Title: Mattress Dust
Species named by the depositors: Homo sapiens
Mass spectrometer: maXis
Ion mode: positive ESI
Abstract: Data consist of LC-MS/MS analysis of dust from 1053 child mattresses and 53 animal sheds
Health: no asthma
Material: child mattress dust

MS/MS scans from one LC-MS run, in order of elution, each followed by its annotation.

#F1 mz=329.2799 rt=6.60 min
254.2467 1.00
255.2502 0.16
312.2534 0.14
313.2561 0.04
C18H37N2O3+; most likely C18H36N2O3 as [M+H]+. No structure assigned. Class: Carboxylic acids and derivatives. (p = 0.98).
Chance of each structure for C18H36N2O3 [M+H]+: 2-[2-(tetradecanoylamino)ethylamino]acetic acid, CCCCCCCCCCCCCC(=O)NCCNCC(=O)O: 0.37; not listed: 0.63
Peak assignments: 254.2467: C16H32NO+; 312.2534: C18H34NO3+

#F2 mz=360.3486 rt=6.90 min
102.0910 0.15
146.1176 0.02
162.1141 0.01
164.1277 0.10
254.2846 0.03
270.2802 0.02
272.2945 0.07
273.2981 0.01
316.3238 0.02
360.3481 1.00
C21H46NO3+; most likely C21H46NO3 as [M]+. No structure assigned. (p = 0.94).
Chance of each structure for C21H46NO3 [M]+: CCCCCCCCCCCCCC[N+](C)(CCO)CCOCCO (in silico): 0.17; not listed: 0.83
Peak assignments: 102.0910: C5H12NO+; 146.1176: C7H16NO2+; 162.1141: C7H16NO3+; 164.1277: C7H18NO3+; 254.2846: C17H36N+; 270.2802: C17H36NO+; 272.2945: C17H38NO+; 316.3238: C19H42NO2+; 360.3481: precursor

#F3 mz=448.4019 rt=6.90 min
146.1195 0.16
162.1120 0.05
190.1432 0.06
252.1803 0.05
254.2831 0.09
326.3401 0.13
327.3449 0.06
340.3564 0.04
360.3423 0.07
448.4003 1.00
Unknown.

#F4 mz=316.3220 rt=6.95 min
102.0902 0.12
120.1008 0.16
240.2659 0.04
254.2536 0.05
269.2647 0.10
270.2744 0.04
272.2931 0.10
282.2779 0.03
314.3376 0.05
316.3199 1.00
The ion is C19H42NO2+. (p = 0.99).
Chance of each structure for C19H42NO2 [M]+: bis(2-hydroxyethyl)-methyl-tetradecylazanium, CCCCCCCCCCCCCC[N+](C)(CCO)CCO: 0.46; not listed: 0.54
Peak assignments: 102.0902: C5H12NO+; 120.1008: C5H14NO2+; 240.2659: C16H34N+; 272.2931: C17H38NO+; 282.2779: C18H36NO+; 316.3199: precursor

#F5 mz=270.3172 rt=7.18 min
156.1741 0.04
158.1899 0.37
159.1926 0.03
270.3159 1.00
The ion is C18H40N+. (p = 0.95).
Chance of each structure for C18H40N [M]+: Dimethyldioctylammonium, CCCCCCCC[N+](C)(C)CCCCCCCC: 0.47; not listed: 0.53
Peak assignments: 156.1741: C10H22N+; 158.1899: C10H24N+; 270.3159: precursor
